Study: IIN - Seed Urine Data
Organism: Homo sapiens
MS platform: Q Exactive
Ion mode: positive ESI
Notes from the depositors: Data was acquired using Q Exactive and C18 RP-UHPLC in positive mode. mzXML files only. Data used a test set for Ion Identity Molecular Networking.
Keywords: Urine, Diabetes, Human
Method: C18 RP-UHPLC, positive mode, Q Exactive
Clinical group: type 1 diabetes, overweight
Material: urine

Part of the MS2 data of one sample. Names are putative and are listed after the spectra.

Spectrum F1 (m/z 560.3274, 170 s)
big peaks [above 50% of base peak] | 89.060 [C4H9O2+] 133.086 [C6H13O3+]
mid-size peaks [10-50%] | 99.044 [C5H7O2+] 87.044 [C4H7O2+] 263.127 [C15H19O4+] 111.044 [C6H7O2+] 155.070 [C8H11O3+] 69.034 [C4H5O+] 177.112 [C8H17O4+] 125.060 [C7H9O2+]
small peaks [below 10%] | 83.049 [C5H7O+] 131.070 [C6H11O3+] 543.301 [C24H47O13+] 173.081 [C8H13O4+] 129.055 [C6H9O3+] 73.029 [C3H5O2+] 151.096 [C6H15O4+] 239.149 [C10H23O6+] 305.158 [C14H25O7+] 175.096 [C8H15O4+] 195.122 [C8H19O5+] 199.096 [C10H15O4+] 95.049 [C6H7O+] 107.070 243.123 137.059 114.066 287.148
Spectrum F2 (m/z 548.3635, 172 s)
big peaks [above 50% of base peak] | 89.060 [C4H9O2+] 133.086 [C6H13O3+]
mid-size peaks [10-50%] | 177.112 [C8H17O4+] 103.039 [C4H7O3+] 87.044 [C4H7O2+]
small peaks [below 10%] | 503.303 290.141 195.102 [C11H15O3+] 273.115 548.362 [C24H54NO12+ precursor] 131.070 [C6H11O3+] 177.091 447.346 221.138 107.070 130.049 131.086 134.089 73.065 114.066 175.097 213.111 189.055 492.408 90.063 135.080 327.201 435.170
Spectrum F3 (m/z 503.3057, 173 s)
big peaks [above 50% of base peak] | 89.060 [C4H9O2+] 133.086 [C6H13O3+]
mid-size peaks [10-50%] | 119.085 177.112 [C8H17O4+]
small peaks [below 10%] | 87.044 [C4H7O2+] 151.075 103.039 447.347 114.066 107.070 [C4H11O3+] 249.149 152.079 131.070 [C6H11O3+] 185.132 231.138 85.028 86.060 95.086 156.077 93.070
Spectrum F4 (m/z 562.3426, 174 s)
big peaks [above 50% of base peak] | 103.039 [C4H7O3+] 89.060 [C4H9O2+] 133.086 [C6H13O3+]
mid-size peaks [10-50%] | 87.044 [C4H7O2+] 177.112 [C8H17O4+] 147.065 [C6H11O4+] 131.070 [C6H11O3+]
small peaks [below 10%] | 235.117 [C10H19O6+] 517.286 [C22H45O13+] 191.091 [C8H15O5+] 175.097 [C8H15O4+] 562.342 [C24H52NO13+ precursor] 107.070 207.123 163.097 221.139 121.085 59.050 146.060 103.075 492.399 256.214 104.042 119.071 219.122 239.149 134.089 114.066
Spectrum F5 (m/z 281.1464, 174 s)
big peaks [above 50% of base peak] | 281.146 [C12H22N2NaO4+ precursor]
mid-size peaks [10-50%] | 169.058 [C5H10N2NaO3+] 151.048 [C5H8N2NaO2+] 152.032 [C5H7NNaO3+] 264.120 [C12H19NNaO4+]
small peaks [below 10%] | 110.071 156.077 85.028 [C4H5O2+] 123.052 [C4H8N2NaO+] 97.064 [C6H9O+] 166.086 [C9H12NO2+] 120.028 124.037 [C4H7NNaO2+] 61.040 59.050 [C3H7O+] 234.160 174.074 [C5H13NNaO4+] 78.017 148.023 263.134 93.070 [C7H9+] 69.070 [C5H9+] 55.055 [C4H7+] 81.070 [C6H9+] 105.070 [C8H9+] 236.125 [C11H19NNaO3+] 107.085 [C8H11+] 189.127
Spectrum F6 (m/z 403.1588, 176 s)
big peaks [above 50% of base peak] | 209.117 [C12H17O3+] 191.107 [C12H15O2+]
mid-size peaks [10-50%] | 227.127 [C12H19O4+] 153.054 [C8H9O3+] 163.112 [C11H15O+] 149.096 [C10H13O+] 145.101 [C11H13+] 173.096 [C12H13O+]
small peaks [below 10%] | 121.101 [C9H13+] 141.018 [C6H5O4+] 192.109 210.121 135.117 [C10H15+] 131.086 [C10H11+] 105.070 [C8H9+] 85.028 [C4H5O2+] 93.070 [C7H9+] 85.065 [C5H9O+] 119.085 [C9H11+] 107.085 209.153 174.100 149.060 114.066 181.122 121.065 91.054 164.115
Spectrum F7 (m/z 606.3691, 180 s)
big peaks [above 50% of base peak] | 103.039 [C4H7O3+] 89.060 [C4H9O2+] 133.086 [C6H13O3+]
mid-size peaks [10-50%] | 87.044 [C4H7O2+] 177.112 [C8H17O4+] 147.065 [C6H11O4+] 131.070 [C6H11O3+]
small peaks [below 10%] | 175.097 [C8H15O4+] 447.346 191.091 [C8H15O5+] 207.123 [C9H19O5+] 561.311 107.070 235.117 59.050 221.139 163.097 492.404 606.371 [C26H56NO14+ precursor] 73.065 121.086 279.141 243.089 229.073 90.922 71.906 103.075 134.089
Spectrum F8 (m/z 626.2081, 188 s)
big peaks [above 50% of base peak] | 274.143 [C16H20NO3+] 189.054 [C11H9O3+]
mid-size peaks [10-50%] | 450.175 [C22H28NO9+] 170.060 [C11H8NO+] 86.096 [C5H12N+]
small peaks [below 10%] | 275.146 626.208 [C28H36NO15+ precursor] 293.146 473.809 152.106 70.065 161.060 125.095 84.056 333.228 224.128 60.967
Spectrum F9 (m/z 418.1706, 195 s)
big peaks [above 50% of base peak] | 189.091 [C12H13O2+] 207.101 [C12H15O3+] 225.112 [C12H17O4+] 161.096 [C11H13O+]
mid-size peaks [10-50%] | 143.085 [C11H11+] 85.028 [C4H5O2+] 145.101 [C11H13+] 171.080 [C12H11O+] 91.054 [C7H7+] 133.101 [C10H13+] 117.070 [C9H9+]
small peaks [below 10%] | 147.080 [C10H11O+] 119.085 [C9H11+] 165.091 [C10H13O2+] 179.107 [C11H15O2+] 180.102 [C10H14NO2+] 208.105 105.070 [C8H9+] 107.049 [C7H7O+] 60.081 95.086 [C7H11+] 81.070 [C6H9+] 126.128 114.066 223.170 [C14H23O2+] 83.049 [C5H7O+] 190.094 226.116
Spectrum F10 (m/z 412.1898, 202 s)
big peaks [above 50% of base peak] | 166.086 [C9H12NO2+] 198.058 [C9H12NO2S+] 180.048 [C9H10NOS+]
mid-size peaks [10-50%] | 412.189 [C19H30N3O5S+ precursor] 287.105 [C12H19N2O4S+] 126.091 [C7H12NO+] 168.102 [C9H14NO2+] 122.096 [C8H12N+] 200.074 [C9H14NO2S+] 182.063 [C9H12NOS+] 293.185 [C16H25N2O3+]
small peaks [below 10%] | 269.095 [C12H17N2O3S+] 83.086 [C6H11+] 325.158 [C16H25N2O3S+] 152.053 [C8H10NS+] 235.130 167.090 85.029 247.180 140.053 394.178 55.055 199.061 165.102 307.147 275.175 181.097 131.085
Spectrum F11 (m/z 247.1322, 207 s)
big peaks [above 50% of base peak] | 151.075 [C9H11O2+]
mid-size peaks [10-50%] | 229.122 [C15H17O2+] 203.106 [C13H15O2+] 247.133 [C15H19O3+ precursor] 171.063
small peaks [below 10%] | 205.122 [C13H17O2+] 91.054 [C7H7+] 81.070 [C6H9+] 191.107 [C12H15O2+] 201.127 [C14H17O+] 129.066 189.091 [C12H13O2+] 109.065 [C7H9O+] 152.079 177.091 [C11H13O2+] 187.112 97.065 170.060 214.099 123.080 165.055 204.110 95.086 211.112 135.080 163.003 84.044 105.070
Spectrum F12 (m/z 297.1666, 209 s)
big peaks [above 50% of base peak] | 297.166 [C14H26NaO5+ precursor] 85.028 [C4H5O2+]
mid-size peaks [10-50%] | 61.040 109.101 [C8H13+] 239.128
small peaks [below 10%] | 81.070 [C6H9+] 95.086 [C7H11+] 60.081 119.085 [C9H11+] 93.070 [C7H9+] 279.158 147.116 [C11H15+] 165.066 145.101 [C11H13+] 261.148 215.143 187.148 105.070 [C8H9+] 219.138 [C14H19O2+] 107.085 [C8H11+] 137.096 [C9H13O+] 67.054 [C5H7+] 233.154 171.117 135.117 197.132 121.101 97.065
Spectrum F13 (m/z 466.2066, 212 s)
big peaks [above 50% of base peak] | 290.174 [C17H24NO3+]
mid-size peaks [10-50%] | 237.185 [C15H25O2+] 137.060 [C8H9O2+]
small peaks [below 10%] | 86.096 [C5H12N+] 291.179 201.164 [C15H21+] 61.040 219.174 [C15H23O+] 161.132 [C12H17+] 154.122 255.196 85.028 112.076 145.101 147.117 141.018 107.085 109.101 81.070 159.117 236.172 235.170 121.101 95.085 119.085 135.117 111.080 177.164
Spectrum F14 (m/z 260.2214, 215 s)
big peaks [above 50% of base peak] | 242.211 [C14H28NO2+] 224.201 [C14H26NO+] 260.222 [C14H30NO3+ precursor]
mid-size peaks [10-50%] | 95.086 [C7H11+] 61.040 189.054 81.070 [C6H9+] 119.085 [C9H11+] 216.113 109.101 [C8H13+] 109.076 188.118 121.101 [C9H13+] 120.081 93.070 [C7H9+] 91.054 [C7H7+] 105.070 [C8H9+]
small peaks [below 10%] | 69.070 [C5H9+] 107.085 [C8H11+] 131.086 [C10H11+] 123.044 189.164 [C14H21+] 165.091 107.049 [C7H7O+] 133.101 [C10H13+] 242.121 83.085 [C6H11+] 219.104
Spectrum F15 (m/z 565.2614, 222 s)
big peaks [above 50% of base peak] | 389.230 [C21H34NaO5+]
mid-size peaks [10-50%] | 565.262 [C27H42NaO11+ precursor] 390.232
small peaks [below 10%] | 199.021
Spectrum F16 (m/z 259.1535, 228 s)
big peaks [above 50% of base peak] | 181.122 [C11H17O2+] 135.117 [C10H15+]
mid-size peaks [10-50%] | 163.112 [C11H15O+] 199.133 [C11H19O3+] 205.122 [C13H17O2+] 121.101 [C9H13+] 241.143 [C13H21O4+] 81.070 [C6H9+] 95.086 [C7H11+] 145.101 [C11H13+] 223.133 [C13H19O3+] 187.112 [C13H15O+] 67.055 [C5H7+] 93.070 [C7H9+] 159.117 [C12H15+] 107.085 [C8H11+] 223.169 187.148 79.054 [C6H7+] 139.112 [C9H15O+]
small peaks [below 10%] | 113.096 [C7H13O+] 121.065 [C8H9O+] 97.065 [C6H9O+] 109.101 [C8H13+] 99.080 [C6H11O+] 131.085 [C10H11+] 177.127 [C12H17O+] 85.065 [C5H9O+]
Spectrum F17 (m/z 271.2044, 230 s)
big peaks [above 50% of base peak] | 271.205 [C19H27O+ precursor]
mid-size peaks [10-50%] | 253.195 [C19H25+] 133.101 [C10H13+] 159.117 [C12H15+] 171.117 [C13H15+] 93.070 [C7H9+] 147.117 [C11H15+] 130.050 213.163 [C16H21+] 145.101 [C11H13+] 79.054 [C6H7+] 81.070 [C6H9+] 97.065 [C6H9O+] 119.085 [C9H11+] 161.132 [C12H17+] 105.070 [C8H9+] 95.085 [C7H11+] 157.101 [C12H13+] 211.108 121.101 [C9H13+] 87.044 211.149 [C16H19+] 244.133
small peaks [below 10%] | 67.055 [C5H7+] 175.112 [C12H15O+] 55.055 [C4H7+] 131.086 [C10H11+] 189.128 [C13H17O+]
Spectrum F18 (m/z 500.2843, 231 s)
big peaks [above 50% of base peak] | 271.205 [C19H27O+] 253.195 [C19H25+]
mid-size peaks [10-50%] | 141.018 [C6H5O4+] 289.215 [C19H29O2+] 162.112 [C7H16NO3+] 213.164 [C16H21+] 272.208 447.237 [C25H35O7+] 171.117 [C13H15+] 151.075 [C9H11O2+] 149.096 [C10H13O+]
small peaks [below 10%] | 97.065 [C6H9O+] 175.148 [C13H19+] 197.132 [C15H17+] 254.198 245.153 [C16H21O2+] 159.117 [C12H15+] 81.070 [C6H9+] 211.148 [C16H19+] 145.101 [C11H13+] 157.101 [C12H13+] 307.226 [C19H31O3+] 429.227 [C25H33O6+] 161.132 [C12H17+] 131.086 [C10H11+] 189.127 [C13H17O+] 185.133 [C14H17+] 135.117 [C10H15+]
Spectrum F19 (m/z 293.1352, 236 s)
big peaks [above 50% of base peak] | 293.135 [C14H22NaO5+ precursor]
mid-size peaks [10-50%] | 153.127 [C10H17O+] 135.117 [C10H15+] 168.102 203.060
small peaks [below 10%] | 69.070 [C5H9+] 275.130 107.085 [C8H11+] 95.085 [C7H11+] 81.070 [C6H9+] 202.058 93.070 [C7H9+] 171.138 [C10H19O2+] 275.199 109.101 [C8H13+] 201.054 83.086 [C6H11+] 108.081 97.065 [C6H9O+] 143.088 79.002 [CH3O4+] 67.054 [C5H7+] 154.131 133.101 [C10H13+] 119.085 [C9H11+] 96.028 105.070 [C8H9+] 123.117 [C9H15+]
Spectrum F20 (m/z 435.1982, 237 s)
big peaks [above 50% of base peak] | 199.021 [C6H8NaO6+]
mid-size peaks [10-50%] | 259.167 [C15H24NaO2+] 223.169 [C14H23O2+] 177.164 [C13H21+] 121.101 [C9H13+] 205.159 [C14H21O+] 95.085 [C7H11+] 187.148 [C14H19+] 181.011 [C6H6NaO5+] 81.070 [C6H9+] 258.206 93.070 [C7H9+] 207.138 [C13H19O2+] 107.086 [C8H11+]
small peaks [below 10%] | 163.148 [C12H19+] 179.143 [C12H19O+] 435.193 135.117 [C10H15+] 243.159 [C13H23O4+] 259.130 [C14H20NaO3+] 161.132 [C12H17+] 241.179 [C14H25O3+] 109.101 [C8H13+] 119.085 [C9H11+] 69.070 [C5H9+] 67.055 [C5H7+] 145.101 [C11H13+] 79.054 [C6H7+]
Spectrum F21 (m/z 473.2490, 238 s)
big peaks [above 50% of base peak] | 201.164 [C15H21+] 61.040
mid-size peaks [10-50%] | 219.174 [C15H23O+] 145.101 [C11H13+] 159.117 [C12H15+] 107.085 [C8H11+] 109.101 [C8H13+] 95.086 [C7H11+] 161.132 [C12H17+] 131.085 [C10H11+] 119.085 [C9H11+] 81.070 [C6H9+] 105.070 [C8H9+] 93.070 [C7H9+]
small peaks [below 10%] | 121.101 [C9H13+] 133.101 [C10H13+] 237.185 [C15H25O2+] 173.133 [C13H17+] 225.148 [C13H21O3+] 279.159 [C16H23O4+] 141.018 [C6H5O4+] 147.117 [C11H15+] 189.164 [C14H21+] 135.117 [C10H15+] 202.167 203.180 [C15H23+] 181.086 [C10H13O3+] 377.195 [C21H29O6+]
Spectrum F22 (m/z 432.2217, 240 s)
big peaks [above 50% of base peak] | 239.164 [C14H23O3+] 109.101 [C8H13+]
mid-size peaks [10-50%] | 221.154 [C14H21O2+] 95.085 [C7H11+] 161.133 [C12H17+] 237.185 [C15H25O2+] 203.143 [C14H19O+] 185.132 [C14H17+] 81.070 [C6H9+] 119.085 [C9H11+] 175.148 [C13H19+] 121.101 [C9H13+] 133.101 [C10H13+] 93.070 [C7H9+] 137.096 [C9H13O+] 105.070 [C8H9+] 211.169 [C13H23O2+] 159.117 [C12H15+] 67.055 [C5H7+] 145.101 [C11H13+] 107.086 [C8H11+] 173.117 [C9H17O3+] 238.189 123.116 [C9H15+]
small peaks [below 10%] | 79.054 [C6H7+] 123.081 [C8H11O+] 91.054 [C7H7+] 163.111 [C11H15O+]

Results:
F1 (560.3274): C24H50NO13+; most likely C24H46O13 as [M+NH4]+. No structure assigned. Confidence 0.98.
F2 (548.3635): C24H54NO12+; most likely C24H50O12 as [M+NH4]+. No structure assigned. Confidence 0.93.
Possible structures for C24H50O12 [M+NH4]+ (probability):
CCOCCOCCOCCOCCOCCOCCOCCOCCOCCOCCOCCO (in silico) 0.13
not listed 0.87
F3 (503.3057): Tentative: undecaethylene glycol (C22H46O12, [M+H]+), O(CCOCCO)CCOCCOCCOCCOCCOCCOCCOCCOCCO, or a close isomer.
F4 (562.3426): C24H52NO13+; most likely C24H48O13 as [M+NH4]+. No structure assigned.
Possible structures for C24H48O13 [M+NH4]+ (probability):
CCOC(=O)COCCOCCOCCOCCOCCOCCOCCOCCOCCOCCO (in silico) 0.19
COC(=O)CCOCCOCCOCCOCCOCCOCCOCCOCCOCCOCCO 0.03
not listed 0.78
F5 (281.1464): Composition C12H22N2NaO4+; not identified further.
F6 (403.1588): C18H27O10+; most likely C18H26O10 as [M+H]+. No structure assigned.
F7 (606.3691): C26H56NO14+; most likely C26H52O14 as [M+NH4]+. No structure assigned. Confidence 0.99.
Possible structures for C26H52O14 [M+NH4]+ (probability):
CCOC(=O)COCCOCCOCCOCCOCCOCCOCCOCCOCCOCCOCCO (in silico) 0.11
COC(=O)CCOCCOCCOCCOCCOCCOCCOCCOCCOCCOCCOCCO 0.06
not listed 0.83
F8 (626.2081): C28H36NO15+; most likely C28H35NO15 as [M+H]+. No structure assigned.
F9 (418.1706): C18H28NO10+; most likely C18H24O10 as [M+NH4]+. No structure assigned.
F10 (412.1898): Composition C19H30N3O5S+; not identified further. Confidence 0.93.
F11 (247.1322): Composition C15H19O3+; not identified further.
F12 (297.1666): C14H26NaO5+; most likely C14H26O5 as [M+Na]+. No structure assigned. Another ion of the same compound would help confirm this. Confidence 0.92.
F13 (466.2066): C23H32NO9+; most likely C23H31NO9 as [M+H]+. No structure assigned.
F14 (260.2214): Best ion formula, uncertain: C14H30NO3+.
F15 (565.2614): C27H42NaO11+; most likely C27H42O11 as [M+Na]+. No structure assigned.
Possible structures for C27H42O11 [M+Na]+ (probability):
Cortolone-3-glucuronide, CC12CC(OC3OC(C(=O)O)C(O)C(O)C3O)CCC1CCC1C2C(=O)CC2(C)C1CCC2(O)C(O)CO 0.21
CC12CCC(O)CC1CCC1C2C(O)CC2(C)C1CCC2(O)C(=O)COC1OC(C(=O)O)C(O)C(O)C1O 0.11
CC12CCC(OC3OC(C(=O)O)C(O)C(O)C3O)CC1CCC1C2C(O)CC2(C)C1CCC2(O)C(=O)CO 0.08
CC12CC(=O)C(OC3OC(C(=O)O)C(O)C(O)C3O)CC1CCC1C2C(O)CC2(C)C1CCC2(O)CCO 0.05
not listed 0.55
F16 (259.1535): C13H23O5+; most likely C13H22O5 as [M+H]+. No structure assigned.
Possible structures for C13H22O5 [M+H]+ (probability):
7-[(2R,5R)-5-(carboxymethyl)oxolan-2-yl]heptanoic acid, O=C(O)CCCCCCC1CCC(CC(=O)O)O1 0.38
not listed 0.62
F17 (271.2044): The ion is best explained as C19H27O+. May be an in-source fragment of F18.
F18 (500.2843): Composition C25H42NO9+; not identified further. Confidence 0.98.
F19 (293.1352): Composition C14H22NaO5+; not identified further. Another ion of the same compound would help confirm this.
F20 (435.1982): C21H32NaO8+; most likely C21H32O8 as [M+Na]+. No structure assigned. Confidence 0.90.
F21 (473.2490): Composition C22H37N2O9+; not identified further. Another ion of the same compound would help confirm this. Confidence 0.91.
F22 (432.2217): Composition C20H34NO9+; not identified further.
